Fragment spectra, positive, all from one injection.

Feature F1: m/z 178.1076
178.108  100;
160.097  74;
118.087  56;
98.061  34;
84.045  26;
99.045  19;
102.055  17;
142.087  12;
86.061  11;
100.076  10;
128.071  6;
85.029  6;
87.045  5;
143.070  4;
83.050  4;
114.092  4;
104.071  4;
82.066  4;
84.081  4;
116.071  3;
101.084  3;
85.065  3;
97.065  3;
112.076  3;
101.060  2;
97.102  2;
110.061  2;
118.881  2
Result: Ion C7H16NO4+, likely [M+H]+ of C7H15NO4; structure open. Elutes at 52 s.
Peak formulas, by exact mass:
  82.066: C5H8N+
  83.050: C5H7O+
  84.045: C4H6NO+
  84.081: C5H10N+
  85.029: C4H5O2+
  85.065: C5H9O+
  86.061: C4H8NO+
  87.045: C4H7O2+
  98.061: C5H8NO+
  99.045: C5H7O2+
  100.076: C5H10NO+
  102.055: C4H8NO2+
  104.071: C4H10NO2+
  114.092: C6H12NO+
  116.071: C5H10NO2+
  118.087: C5H12NO2+
  128.071: C6H10NO2+
  142.087: C7H12NO2+
  143.070: C7H11O3+
  160.097: C7H14NO3+
  178.108: C7H16NO4+ precursor

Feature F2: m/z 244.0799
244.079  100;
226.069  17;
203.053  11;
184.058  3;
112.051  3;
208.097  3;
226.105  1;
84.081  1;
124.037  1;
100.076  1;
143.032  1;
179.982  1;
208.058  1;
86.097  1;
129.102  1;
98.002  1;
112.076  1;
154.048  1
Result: Ion C8H15NNaO6+, likely [M+Na]+ of C8H15NO6; structure open. Class: Organooxygen compounds. Elutes at 54 s.
Peak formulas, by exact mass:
  84.081: C5H10N+
  100.076: C5H10NO+
  124.037: C4H7NNaO2+
  143.032: C4H8NaO4+
  184.058: C6H11NNaO4+
  203.053: C6H12NaO6+
  226.069: C8H13NNaO5+
  244.079: C8H15NNaO6+ precursor
Possible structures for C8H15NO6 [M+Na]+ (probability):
  N#CCC(O)C(O)C(O)C(O)C(O)CO (in silico) (15%)
  N-Acetyl-D-Mannosamine, CC(=O)NC(C=O)C(O)C(O)C(O)CO (13%)
  N-acetylglucosamine, CC(=O)NC1C(O)OC(CO)C(O)C1O (6%)
  none of these (66%)

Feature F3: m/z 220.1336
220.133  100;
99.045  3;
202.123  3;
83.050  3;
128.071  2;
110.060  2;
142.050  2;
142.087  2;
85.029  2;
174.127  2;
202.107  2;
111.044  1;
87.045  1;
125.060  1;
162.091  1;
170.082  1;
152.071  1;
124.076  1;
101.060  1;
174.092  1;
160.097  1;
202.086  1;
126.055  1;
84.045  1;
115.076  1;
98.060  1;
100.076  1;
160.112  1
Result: Ion formula C13H18NO2+; adduct and structure open. Elutes at 59 s.
Peak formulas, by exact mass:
  83.050: C5H7O+
  84.045: C4H6NO+
  85.029: C4H5O2+
  87.045: C4H7O2+
  98.060: C5H8NO+
  99.045: C5H7O2+
  100.076: C5H10NO+
  101.060: C5H9O2+
  110.060: C6H8NO+
  111.044: C6H7O2+
  115.076: C6H11O2+
  124.076: C7H10NO+
  125.060: C7H9O2+
  126.055: C6H8NO2+
  128.071: C6H10NO2+
  142.087: C7H12NO2+
  152.071: C8H10NO2+
  160.112: C11H14N+
  162.091: C10H12NO+
  174.092: C11H12NO+
  202.123: C13H16NO+
  220.133: C13H18NO2+ precursor

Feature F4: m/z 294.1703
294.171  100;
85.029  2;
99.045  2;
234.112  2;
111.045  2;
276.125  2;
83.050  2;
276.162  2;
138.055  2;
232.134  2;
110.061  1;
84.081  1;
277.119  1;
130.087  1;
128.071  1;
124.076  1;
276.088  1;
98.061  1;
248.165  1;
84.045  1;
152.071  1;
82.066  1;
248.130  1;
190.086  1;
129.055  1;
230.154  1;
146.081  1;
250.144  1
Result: Ion formula C16H24NO4+; adduct and structure open. Elutes at 60 s.
Peak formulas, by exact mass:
  82.066: C5H8N+
  83.050: C5H7O+
  84.045: C4H6NO+
  84.081: C5H10N+
  85.029: C4H5O2+
  98.061: C5H8NO+
  99.045: C5H7O2+
  110.061: C6H8NO+
  111.045: C6H7O2+
  124.076: C7H10NO+
  128.071: C6H10NO2+
  129.055: C6H9O3+
  130.087: C6H12NO2+
  138.055: C7H8NO2+
  146.081: C6H12NO3+
  152.071: C8H10NO2+
  190.086: C11H12NO2+
  230.154: C15H20NO+
  232.134: C14H18NO2+
  234.112: C13H16NO3+
  248.130: C14H18NO3+
  248.165: C15H22NO2+
  250.144: C14H20NO3+
  294.171: C16H24NO4+ precursor

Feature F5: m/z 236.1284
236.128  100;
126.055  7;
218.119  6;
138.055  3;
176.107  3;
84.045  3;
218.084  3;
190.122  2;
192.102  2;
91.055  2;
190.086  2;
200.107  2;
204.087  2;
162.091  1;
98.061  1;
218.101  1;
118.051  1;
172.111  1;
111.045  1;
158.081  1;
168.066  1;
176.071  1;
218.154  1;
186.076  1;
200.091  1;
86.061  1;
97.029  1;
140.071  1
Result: Ion formula C13H18NO3+; adduct and structure open. Elutes at 61 s.
Peak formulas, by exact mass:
  84.045: C4H6NO+
  86.061: C4H8NO+
  91.055: C7H7+
  97.029: C5H5O2+
  98.061: C5H8NO+
  111.045: C6H7O2+
  118.051: C4H8NO3+
  126.055: C6H8NO2+
  138.055: C7H8NO2+
  140.071: C7H10NO2+
  158.081: C7H12NO3+
  162.091: C10H12NO+
  168.066: C8H10NO3+
  176.071: C10H10NO2+
  176.107: C11H14NO+
  190.086: C11H12NO2+
  192.102: C11H14NO2+
  200.107: C13H14NO+
  218.119: C13H16NO2+
  236.128: C13H18NO3+ precursor

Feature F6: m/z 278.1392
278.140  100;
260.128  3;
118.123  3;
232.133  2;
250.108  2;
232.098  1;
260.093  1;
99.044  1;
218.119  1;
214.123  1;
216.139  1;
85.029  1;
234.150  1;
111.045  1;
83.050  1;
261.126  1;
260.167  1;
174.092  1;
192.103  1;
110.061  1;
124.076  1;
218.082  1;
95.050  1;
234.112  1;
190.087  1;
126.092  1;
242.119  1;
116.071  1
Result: Ion formula C15H20NO4+; adduct and structure open. Elutes at 61 s.
Peak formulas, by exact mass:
  83.050: C5H7O+
  85.029: C4H5O2+
  95.050: C6H7O+
  99.044: C5H7O2+
  110.061: C6H8NO+
  111.045: C6H7O2+
  116.071: C5H10NO2+
  124.076: C7H10NO+
  126.092: C7H12NO+
  174.092: C11H12NO+
  190.087: C11H12NO2+
  192.103: C11H14NO2+
  214.123: C14H16NO+
  216.139: C14H18NO+
  218.082: C12H12NO3+
  232.098: C13H14NO3+
  232.133: C14H18NO2+
  234.150: C14H20NO2+
  242.119: C15H16NO2+
  250.108: C13H16NO4+
  260.128: C15H18NO3+
  278.140: C15H20NO4+ precursor

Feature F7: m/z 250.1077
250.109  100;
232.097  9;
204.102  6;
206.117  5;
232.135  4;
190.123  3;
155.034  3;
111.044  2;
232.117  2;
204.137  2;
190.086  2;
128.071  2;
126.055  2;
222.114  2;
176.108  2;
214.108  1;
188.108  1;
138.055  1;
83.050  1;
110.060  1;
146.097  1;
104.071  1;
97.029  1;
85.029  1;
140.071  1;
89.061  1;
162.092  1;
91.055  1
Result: Ion formula C13H16NO4+; adduct and structure open. Elutes at 61 s.
Peak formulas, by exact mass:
  83.050: C5H7O+
  85.029: C4H5O2+
  89.061: C4H9O2+
  91.055: C7H7+
  97.029: C5H5O2+
  104.071: C4H10NO2+
  110.060: C6H8NO+
  111.044: C6H7O2+
  126.055: C6H8NO2+
  128.071: C6H10NO2+
  138.055: C7H8NO2+
  140.071: C7H10NO2+
  146.097: C10H12N+
  155.034: C7H7O4+
  162.092: C10H12NO+
  176.108: C11H14NO+
  188.108: C12H14NO+
  190.086: C11H12NO2+
  204.102: C12H14NO2+
  206.117: C12H16NO2+
  222.114: C12H16NO3+
  232.097: C13H14NO3+
  250.109: C13H16NO4+ precursor

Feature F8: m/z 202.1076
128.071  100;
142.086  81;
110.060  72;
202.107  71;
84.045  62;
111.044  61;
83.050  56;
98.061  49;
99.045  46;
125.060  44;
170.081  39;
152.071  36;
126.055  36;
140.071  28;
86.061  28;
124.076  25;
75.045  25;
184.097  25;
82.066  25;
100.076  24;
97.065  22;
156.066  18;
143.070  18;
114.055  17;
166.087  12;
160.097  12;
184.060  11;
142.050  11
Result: Ion formula C9H16NO4+; adduct and structure open. Elutes at 75 s.
Peak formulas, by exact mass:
  75.045: C3H7O2+
  82.066: C5H8N+
  83.050: C5H7O+
  84.045: C4H6NO+
  86.061: C4H8NO+
  97.065: C6H9O+
  98.061: C5H8NO+
  99.045: C5H7O2+
  100.076: C5H10NO+
  110.060: C6H8NO+
  111.044: C6H7O2+
  114.055: C5H8NO2+
  124.076: C7H10NO+
  125.060: C7H9O2+
  126.055: C6H8NO2+
  128.071: C6H10NO2+
  140.071: C7H10NO2+
  142.050: C6H8NO3+
  142.086: C7H12NO2+
  143.070: C7H11O3+
  152.071: C8H10NO2+
  156.066: C7H10NO3+
  160.097: C7H14NO3+
  166.087: C9H12NO2+
  170.081: C8H12NO3+
  184.097: C9H14NO3+
  202.107: C9H16NO4+ precursor

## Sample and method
Source given for the study: environmental samples
Mass spectrometer: Q Exactive
Preparation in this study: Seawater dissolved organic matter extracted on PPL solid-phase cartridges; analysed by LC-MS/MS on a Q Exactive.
Sample: extract: PPL solid phase extraction; setting: coastal survey (SMART); material: seawater dissolved organic matter (PPL extract)
Data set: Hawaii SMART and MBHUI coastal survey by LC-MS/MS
